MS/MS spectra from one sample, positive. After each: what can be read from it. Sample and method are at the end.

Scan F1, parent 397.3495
81.069 120 C6H9+
93.069 65 C7H9+
95.085 42 C7H11+
97.099 21
105.069 45 C8H9+
107.049 52 C7H7O+
107.085 50 C8H11+
109.101 43 C8H13+
111.117 30 C8H15+
119.084 34
121.101 43 C9H13+
131.085 38 C10H11+
133.103 87
135.117 26 C10H15+
145.102 108 C11H13+
147.118 77 C11H15+
151.153 21
157.103 128 C12H13+
159.117 73 C12H15+
160.120 24
163.149 48 C12H19+
173.136 46
175.112 22 C12H15O+
175.151 22
199.148 27 C15H19+ (C13H26O lost)
241.199 27
379.339 50 C28H43+ (H2O lost)
395.372 25
397.350 999 C28H45O+ precursor
Interpretation: The ion is C28H45O+. Class: Steroids and steroid derivatives. Retention 627 s.
Structure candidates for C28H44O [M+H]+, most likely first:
  ergosta-5,7,24(28)-trien-3beta-ol, C=C(CCC(C)C1CCC2C3=CC=C4CC(O)CCC4(C)C3CCC21C)C(C)C, p=21%
  other, p=79%

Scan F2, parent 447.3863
107.086 92 C8H11+
109.100 23
135.081 504 C9H11O+
136.086 55
137.096 51 C9H13O+
139.076 103 C8H11O2+
149.099 49
151.076 24
153.091 42 C9H13O2+
163.077 430 C10H11O2+
163.114 27
164.080 58
165.093 999 C10H13O2+
166.097 104
175.110 24
177.093 60 C11H13O2+
181.087 152 C10H13O3+
191.108 50 C12H15O2+
205.124 90 C13H17O2+
219.141 37
383.375 20
401.380 25
429.375 225 C29H49O2+ (H2O lost)
430.378 94
447.389 52 C29H51O3+ precursor
Interpretation: The ion is C29H51O3+. Class: Prenol lipids. Retention 630 s.

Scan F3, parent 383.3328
81.070 147 C6H9+
93.070 38 C7H9+
95.085 127 C7H11+
107.050 36 C7H7O+
109.103 39 C8H13+
119.087 58 C9H11+
121.068 35
123.120 59
131.085 77 C10H11+
133.101 47 C10H13+
135.117 88 C10H15+
137.134 38 C10H17+
145.102 93 C11H13+
157.103 127 C12H13+
159.117 49 C12H15+
161.098 40
173.135 47
175.115 101
175.151 40
214.220 54
247.245 58 C18H31+ (C9H12O lost)
248.245 44
365.317 38 C27H41+ (H2O lost)
381.132 38
383.334 999 C27H43O+ precursor
Interpretation: The ion is C27H43O+. Retention 631 s.
Structure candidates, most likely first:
  3,5-cholestadien-7-one, CC(C)CCCC(C)C1CCC2C3C(=O)C=C4C=CCCC4(C)C3CCC12C as [M+H]+, p=10%
  alfacalcidol, C=C1C(=CC=C2CCCC3(C)C2CCC3C(C)CCCC(C)C)CC(O)CC1O as [M+H-H2O]+, p=8%
  cholest-5-ene-3beta,7alpha,26-triol, CC(CO)CCCC(C)C1CCC2C3C(O)C=C4CC(O)CCC4(C)C3CCC12C as [M+H-2H2O]+, p=7%
  CC(C=O)CCCC(C)C1CCC2C3C=CC4=CCCCC4(C)C3CCC12C as [M+H]+, p=4%
  other, p=71%

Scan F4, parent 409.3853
81.070 229 C6H9+
83.085 67 C6H11+
93.070 152 C7H9+
95.085 291 C7H11+
97.101 129 C7H13+
105.070 71 C8H9+
107.086 467 C8H11+
109.102 503 C8H13+
119.085 86 C9H11+
121.101 487 C9H13+
123.082 83
123.117 379 C9H15+
133.102 183 C10H13+
135.083 114
135.118 604 C10H15+
136.120 67
137.134 266 C10H17+
145.103 80 C11H13+
147.118 324 C11H15+
149.100 94
149.134 999 C11H17+
150.136 129
159.117 108 C12H15+
161.134 202 C12H17+
163.151 352
173.134 85 C13H17+
175.152 93
189.166 99
191.180 456 C14H23+
192.183 88
201.166 76 C15H21+
203.182 386 C15H23+
205.199 265
215.180 67 C16H23+ (C14H26 lost)
217.199 158
409.383 186 C30H49+ precursor
Interpretation: The ion is C30H49+. Retention 639 s.

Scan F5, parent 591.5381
81.070 95 C6H9+
83.085 179 C6H11+
95.085 221 C7H11+
97.065 100 C6H9O+
97.101 222 C7H13+
107.086 88 C8H11+
109.102 185 C8H13+
111.081 119 C7H11O+
111.118 239 C8H15+
121.103 220 C9H13+
123.117 139 C9H15+
125.096 126 C8H13O+
125.133 130 C9H17+
135.118 390 C10H15+
137.134 88
139.112 130 C9H15O+
149.134 410 C11H17+
153.129 83 C10H17O+
163.149 186 C12H19+
165.167 80
167.146 82
177.165 166 C13H21+
181.159 83 C12H21O+
191.180 148 C14H23+
227.201 84 C14H27O2+
245.230 88
247.245 999 C18H31+
248.246 216
263.240 121
265.255 839 C18H33O+
266.258 227
283.267 156
311.298 853 C20H39O2+
312.300 182
589.479 121
589.514 102
Interpretation: The ion is C38H71O4+. Retention 662 s.

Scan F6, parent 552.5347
238.257 20
250.256 95 C17H32N+
252.271 23
264.271 184 C18H34N+
266.285 124 C18H36N+
267.291 24
278.287 999 C19H36N+
279.289 218
282.278 26
296.296 133 C19H38NO+
297.302 38
309.282 30
534.526 56 C35H68NO2+ (H2O lost)
550.629 156
Interpretation: C35H70NO3+; most likely C35H69NO3 as [M+H]+. No structure assigned. Class: Sphingolipids. Retention 666 s.

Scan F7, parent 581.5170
95.086 90 C7H11+
97.102 22
109.101 48 C8H13+
119.091 25
121.102 25
245.225 40
262.258 30
263.243 23
307.265 999 C20H35O2+
308.269 296
309.278 47 C20H37O2+
578.492 123
579.355 22
579.495 60
581.519 23 C36H69O5+ precursor
Interpretation: The ion is C36H69O5+. This ion alone may not settle the call. Retention 688 s.

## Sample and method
Organism: Homo sapiens
Mass spectrometer: maXis
Preparation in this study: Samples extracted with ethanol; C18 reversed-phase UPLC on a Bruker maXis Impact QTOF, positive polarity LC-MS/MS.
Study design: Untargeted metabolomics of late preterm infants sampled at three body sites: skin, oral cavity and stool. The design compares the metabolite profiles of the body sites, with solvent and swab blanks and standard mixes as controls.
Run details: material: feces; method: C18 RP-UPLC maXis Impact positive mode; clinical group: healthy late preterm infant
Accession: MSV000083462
